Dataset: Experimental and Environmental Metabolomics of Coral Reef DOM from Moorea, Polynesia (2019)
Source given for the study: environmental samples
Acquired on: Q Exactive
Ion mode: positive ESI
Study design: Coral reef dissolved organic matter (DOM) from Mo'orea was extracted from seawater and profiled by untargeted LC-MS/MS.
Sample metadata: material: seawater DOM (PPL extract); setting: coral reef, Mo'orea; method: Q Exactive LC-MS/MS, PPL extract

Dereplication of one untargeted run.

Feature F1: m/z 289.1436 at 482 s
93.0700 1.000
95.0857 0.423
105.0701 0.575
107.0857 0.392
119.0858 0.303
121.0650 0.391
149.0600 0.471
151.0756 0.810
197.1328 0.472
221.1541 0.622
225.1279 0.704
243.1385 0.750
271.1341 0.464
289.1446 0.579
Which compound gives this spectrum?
The ion is C17H21O4+. Estimated probability 1.00.
Fragment ions: 289.1446: C17H21O4+ (precursor); 271.1341: C17H19O3+; 243.1385: C16H19O2+; 225.1279: C16H17O+; 197.1328: C15H17+; 151.0756: C9H11O2+; 149.0600: C9H9O2+; 121.0650: C8H9O+; 119.0858: C9H11+; 107.0857: C8H11+; 105.0701: C8H9+; 95.0857: C7H11+; 93.0700: C7H9+

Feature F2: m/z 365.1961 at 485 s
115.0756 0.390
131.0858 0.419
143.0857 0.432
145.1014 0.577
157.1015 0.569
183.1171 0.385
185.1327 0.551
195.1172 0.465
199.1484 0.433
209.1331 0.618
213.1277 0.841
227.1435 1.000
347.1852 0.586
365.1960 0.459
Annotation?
C20H29O6+; most likely C20H28O6 as [M+H]+. No structure assigned. Estimated probability 0.88.
Fragment ions: 365.1960: C20H29O6+ (precursor); 347.1852: C20H27O5+; 227.1435: C16H19O+; 213.1277: C15H17O+; 199.1484: C15H19+; 195.1172: C15H15+; 185.1327: C14H17+; 183.1171: C14H15+; 157.1015: C12H13+; 145.1014: C11H13+; 143.0857: C11H11+; 131.0858: C10H11+; 115.0756: C6H11O2+

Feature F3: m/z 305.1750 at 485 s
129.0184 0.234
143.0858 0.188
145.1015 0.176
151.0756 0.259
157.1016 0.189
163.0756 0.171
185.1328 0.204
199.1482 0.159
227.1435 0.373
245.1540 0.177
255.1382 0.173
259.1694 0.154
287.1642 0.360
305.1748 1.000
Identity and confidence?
The ion is C18H25O4+. Estimated probability 1.00.
Fragment ions: 305.1748: C18H25O4+ (precursor); 287.1642: C18H23O3+; 259.1694: C17H23O2+; 255.1382: C17H19O2+; 245.1540: C16H21O2+; 227.1435: C16H19O+; 199.1482: C15H19+; 185.1328: C14H17+; 163.0756: C10H11O2+; 157.1016: C12H13+; 151.0756: C9H11O2+; 145.1015: C11H13+; 143.0858: C11H11+; 129.0184: C5H5O4+

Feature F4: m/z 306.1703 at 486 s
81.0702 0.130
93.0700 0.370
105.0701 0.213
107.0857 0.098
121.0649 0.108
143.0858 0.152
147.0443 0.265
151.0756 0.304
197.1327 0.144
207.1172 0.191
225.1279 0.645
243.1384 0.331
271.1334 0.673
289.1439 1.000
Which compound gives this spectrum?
C17H24NO4+; most likely C17H20O4 as [M+NH4]+. No structure assigned. Estimated probability 0.99.
Fragment ions: 289.1439: C17H21O4+; 271.1334: C17H19O3+; 243.1384: C16H19O2+; 225.1279: C16H17O+; 207.1172: C16H15+; 197.1327: C15H17+; 151.0756: C9H11O2+; 147.0443: C9H7O2+; 143.0858: C11H11+; 121.0649: C8H9O+; 107.0857: C8H11+; 105.0701: C8H9+; 93.0700: C7H9+; 81.0702: C6H9+

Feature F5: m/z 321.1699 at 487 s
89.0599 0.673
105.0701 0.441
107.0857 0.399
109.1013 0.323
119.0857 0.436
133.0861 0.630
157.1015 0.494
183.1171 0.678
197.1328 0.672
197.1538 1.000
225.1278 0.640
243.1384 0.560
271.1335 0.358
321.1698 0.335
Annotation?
The ion is C18H25O5+. Estimated probability 1.00.
Fragment ions: 321.1698: C18H25O5+ (precursor); 271.1335: C17H19O3+; 243.1384: C16H19O2+; 225.1278: C16H17O+; 197.1538: C12H21O2+; 197.1328: C15H17+; 183.1171: C14H15+; 157.1015: C12H13+; 119.0857: C9H11+; 109.1013: C8H13+; 107.0857: C8H11+; 105.0701: C8H9+

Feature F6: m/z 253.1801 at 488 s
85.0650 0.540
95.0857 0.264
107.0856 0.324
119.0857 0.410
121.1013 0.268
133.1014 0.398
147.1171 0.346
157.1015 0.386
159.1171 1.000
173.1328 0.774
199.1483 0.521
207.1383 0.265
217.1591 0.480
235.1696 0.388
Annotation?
C15H25O3+; most likely C15H24O3 as [M+H]+. No structure assigned. Estimated probability 0.84.
Fragment ions: 235.1696: C15H23O2+; 217.1591: C15H21O+; 207.1383: C13H19O2+; 199.1483: C15H19+; 173.1328: C13H17+; 159.1171: C12H15+; 157.1015: C12H13+; 147.1171: C11H15+; 133.1014: C10H13+; 121.1013: C9H13+; 119.0857: C9H11+; 107.0856: C8H11+; 95.0857: C7H11+; 85.0650: C5H9O+

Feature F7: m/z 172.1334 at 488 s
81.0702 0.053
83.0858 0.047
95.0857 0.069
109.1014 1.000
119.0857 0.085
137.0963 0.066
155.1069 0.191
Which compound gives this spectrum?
C9H18NO2+; most likely C9H14O2 as [M+NH4]+. No structure assigned. Estimated probability 0.83.
Fragment ions: 155.1069: C9H15O2+; 137.0963: C9H13O+; 119.0857: C9H11+; 109.1014: C8H13+; 95.0857: C7H11+; 83.0858: C6H11+; 81.0702: C6H9+

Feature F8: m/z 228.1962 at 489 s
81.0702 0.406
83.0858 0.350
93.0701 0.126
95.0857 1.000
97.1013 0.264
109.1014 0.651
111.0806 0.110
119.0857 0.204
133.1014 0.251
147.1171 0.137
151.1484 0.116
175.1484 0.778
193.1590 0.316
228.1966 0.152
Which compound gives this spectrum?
The ion is C13H26NO2+. Likely class: Fatty Acyls. Estimated probability 1.00.
Fragment ions: 228.1966: C13H26NO2+ (precursor); 193.1590: C13H21O+; 175.1484: C13H19+; 151.1484: C11H19+; 147.1171: C11H15+; 133.1014: C10H13+; 119.0857: C9H11+; 111.0806: C7H11O+; 109.1014: C8H13+; 97.1013: C7H13+; 95.0857: C7H11+; 93.0701: C7H9+; 83.0858: C6H11+; 81.0702: C6H9+

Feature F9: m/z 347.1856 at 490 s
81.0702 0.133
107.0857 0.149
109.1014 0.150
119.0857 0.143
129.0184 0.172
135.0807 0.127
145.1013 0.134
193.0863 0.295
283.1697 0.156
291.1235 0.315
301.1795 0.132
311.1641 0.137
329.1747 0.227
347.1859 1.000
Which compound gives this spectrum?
The ion is C20H27O5+. Estimated probability 1.00.
Fragment ions: 347.1859: C20H27O5+ (precursor); 329.1747: C20H25O4+; 311.1641: C20H23O3+; 301.1795: C19H25O3+; 291.1235: C16H19O5+; 283.1697: C19H23O2+; 193.0863: C11H13O3+; 145.1013: C11H13+; 135.0807: C9H11O+; 129.0184: C5H5O4+; 119.0857: C9H11+; 109.1014: C8H13+; 107.0857: C8H11+; 81.0702: C6H9+

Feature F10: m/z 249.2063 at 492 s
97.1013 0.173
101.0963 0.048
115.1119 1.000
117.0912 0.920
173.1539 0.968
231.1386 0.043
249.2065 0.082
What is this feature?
C13H29O4+; most likely C13H28O4 as [M+H]+. No structure assigned. Likely class: Organooxygen compounds. Estimated probability 0.97.
Fragment ions: 249.2065: C13H29O4+ (precursor); 173.1539: C10H21O2+; 117.0912: C6H13O2+; 115.1119: C7H15O+; 101.0963: C6H13O+; 97.1013: C7H13+
Possible structures for C13H28O4 [M+H]+ (probability): Tri(propylene glycol) butyl ether, CCCCOCC(C)OCC(C)OCC(C)O (30%); 2-[2-(2-butoxypropoxy)propoxy]propan-1-ol, CCCCOC(C)COC(C)COC(C)CO (8%); 1-[1-(2-butoxypropoxy)propan-2-yloxy]propan-2-ol, CCCCOC(C)COCC(C)OCC(C)O (4%); not listed (58%)

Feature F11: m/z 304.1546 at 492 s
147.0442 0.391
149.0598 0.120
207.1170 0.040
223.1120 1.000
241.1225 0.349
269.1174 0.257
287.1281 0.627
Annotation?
The ion is C17H22NO4+. Estimated probability 1.00.
Fragment ions: 287.1281: C17H19O4+; 269.1174: C17H17O3+; 241.1225: C16H17O2+; 223.1120: C16H15O+; 207.1170: C16H15+; 149.0598: C9H9O2+; 147.0442: C9H7O2+

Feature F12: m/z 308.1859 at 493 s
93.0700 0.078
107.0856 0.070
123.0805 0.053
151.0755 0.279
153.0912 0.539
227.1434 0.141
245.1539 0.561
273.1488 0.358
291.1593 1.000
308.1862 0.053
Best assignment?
C17H26NO4+; most likely C17H22O4 as [M+NH4]+. No structure assigned. Estimated probability 0.99.
Fragment ions: 308.1862: C17H26NO4+ (precursor); 291.1593: C17H23O4+; 273.1488: C17H21O3+; 245.1539: C16H21O2+; 227.1434: C16H19O+; 153.0912: C9H13O2+; 151.0755: C9H11O2+; 123.0805: C8H11O+; 107.0856: C8H11+; 93.0700: C7H9+

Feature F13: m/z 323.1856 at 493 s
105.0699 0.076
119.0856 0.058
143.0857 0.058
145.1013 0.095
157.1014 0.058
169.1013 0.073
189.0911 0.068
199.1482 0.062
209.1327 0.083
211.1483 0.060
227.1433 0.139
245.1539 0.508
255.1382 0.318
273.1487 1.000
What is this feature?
C18H27O5+; most likely C18H26O5 as [M+H]+. No structure assigned. Estimated probability 0.90.
Fragment ions: 273.1487: C17H21O3+; 255.1382: C17H19O2+; 245.1539: C16H21O2+; 227.1433: C16H19O+; 211.1483: C16H19+; 209.1327: C16H17+; 199.1482: C15H19+; 189.0911: C12H13O2+; 169.1013: C13H13+; 157.1014: C12H13+; 145.1013: C11H13+; 143.0857: C11H11+; 119.0856: C9H11+; 105.0699: C8H9+

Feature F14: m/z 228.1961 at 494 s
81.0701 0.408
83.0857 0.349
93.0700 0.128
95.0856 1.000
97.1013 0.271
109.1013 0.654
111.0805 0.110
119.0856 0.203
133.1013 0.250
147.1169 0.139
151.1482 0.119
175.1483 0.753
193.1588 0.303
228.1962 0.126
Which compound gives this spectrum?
The ion is C13H26NO2+. Likely class: Fatty Acyls. Estimated probability 1.00.
Fragment ions: 228.1962: C13H26NO2+ (precursor); 193.1588: C13H21O+; 175.1483: C13H19+; 151.1482: C11H19+; 147.1169: C11H15+; 133.1013: C10H13+; 119.0856: C9H11+; 111.0805: C7H11O+; 109.1013: C8H13+; 97.1013: C7H13+; 95.0856: C7H11+; 93.0700: C7H9+; 83.0857: C6H11+; 81.0701: C6H9+

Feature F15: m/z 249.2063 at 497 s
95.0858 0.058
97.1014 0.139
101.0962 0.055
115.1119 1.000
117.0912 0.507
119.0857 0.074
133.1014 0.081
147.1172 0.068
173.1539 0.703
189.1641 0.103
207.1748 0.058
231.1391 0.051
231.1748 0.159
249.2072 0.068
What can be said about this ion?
C13H29O4+; most likely C13H28O4 as [M+H]+. No structure assigned. Likely class: Organooxygen compounds. Estimated probability 0.93.
Fragment ions: 249.2072: C13H29O4+ (precursor); 173.1539: C10H21O2+; 147.1172: C11H15+; 133.1014: C10H13+; 119.0857: C9H11+; 117.0912: C6H13O2+; 115.1119: C7H15O+; 101.0962: C6H13O+; 97.1014: C7H13+; 95.0858: C7H11+

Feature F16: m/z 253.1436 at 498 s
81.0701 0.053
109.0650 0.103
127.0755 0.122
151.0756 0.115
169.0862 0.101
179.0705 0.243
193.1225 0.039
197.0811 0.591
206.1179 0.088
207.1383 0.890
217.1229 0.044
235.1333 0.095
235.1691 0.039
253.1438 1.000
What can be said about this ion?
C14H21O4+; most likely C14H20O4 as [M+H]+. No structure assigned. Estimated probability 0.91.
Fragment ions: 253.1438: C14H21O4+ (precursor); 235.1333: C14H19O3+; 217.1229: C14H17O2+; 207.1383: C13H19O2+; 197.0811: C10H13O4+; 193.1225: C12H17O2+; 179.0705: C10H11O3+; 169.0862: C9H13O3+; 151.0756: C9H11O2+; 127.0755: C7H11O2+; 109.0650: C7H9O+; 81.0701: C6H9+

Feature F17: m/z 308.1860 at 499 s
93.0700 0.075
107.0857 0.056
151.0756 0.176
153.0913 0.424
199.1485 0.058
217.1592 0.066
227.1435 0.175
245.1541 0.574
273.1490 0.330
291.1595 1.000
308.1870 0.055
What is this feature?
C17H26NO4+; most likely C17H22O4 as [M+NH4]+. No structure assigned. Estimated probability 0.99.
Fragment ions: 308.1870: C17H26NO4+ (precursor); 291.1595: C17H23O4+; 273.1490: C17H21O3+; 245.1541: C16H21O2+; 227.1435: C16H19O+; 217.1592: C15H21O+; 199.1485: C15H19+; 153.0913: C9H13O2+; 151.0756: C9H11O2+; 107.0857: C8H11+; 93.0700: C7H9+

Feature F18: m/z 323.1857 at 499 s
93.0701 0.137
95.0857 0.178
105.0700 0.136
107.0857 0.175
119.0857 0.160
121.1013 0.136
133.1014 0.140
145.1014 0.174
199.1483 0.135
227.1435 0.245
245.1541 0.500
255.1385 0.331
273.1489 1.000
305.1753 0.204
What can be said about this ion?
C18H27O5+; most likely C18H26O5 as [M+H]+. No structure assigned. Estimated probability 0.90.
Fragment ions: 305.1753: C18H25O4+; 273.1489: C17H21O3+; 255.1385: C17H19O2+; 245.1541: C16H21O2+; 227.1435: C16H19O+; 199.1483: C15H19+; 145.1014: C11H13+; 133.1014: C10H13+; 121.1013: C9H13+; 119.0857: C9H11+; 107.0857: C8H11+; 105.0700: C8H9+; 95.0857: C7H11+; 93.0701: C7H9+

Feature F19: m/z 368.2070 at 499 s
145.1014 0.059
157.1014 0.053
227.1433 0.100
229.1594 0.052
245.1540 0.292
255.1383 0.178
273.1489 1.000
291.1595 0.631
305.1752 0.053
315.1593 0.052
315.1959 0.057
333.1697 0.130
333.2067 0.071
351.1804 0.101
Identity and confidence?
C19H30NO6+; most likely C19H26O6 as [M+NH4]+. No structure assigned. Estimated probability 0.98.
Fragment ions: 351.1804: C19H27O6+; 333.1697: C19H25O5+; 315.1593: C19H23O4+; 305.1752: C18H25O4+; 291.1595: C17H23O4+; 273.1489: C17H21O3+; 255.1383: C17H19O2+; 245.1540: C16H21O2+; 229.1594: C16H21O+; 227.1433: C16H19O+; 157.1014: C12H13+; 145.1014: C11H13+

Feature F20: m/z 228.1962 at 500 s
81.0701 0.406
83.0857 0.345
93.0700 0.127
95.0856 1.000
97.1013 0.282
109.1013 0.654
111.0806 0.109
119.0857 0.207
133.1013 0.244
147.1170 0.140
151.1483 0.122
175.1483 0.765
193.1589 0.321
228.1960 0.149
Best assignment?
The ion is C13H26NO2+. Likely class: Fatty Acyls. Estimated probability 1.00.
Fragment ions: 228.1960: C13H26NO2+ (precursor); 193.1589: C13H21O+; 175.1483: C13H19+; 151.1483: C11H19+; 147.1170: C11H15+; 133.1013: C10H13+; 119.0857: C9H11+; 111.0806: C7H11O+; 109.1013: C8H13+; 97.1013: C7H13+; 95.0856: C7H11+; 93.0700: C7H9+; 83.0857: C6H11+; 81.0701: C6H9+
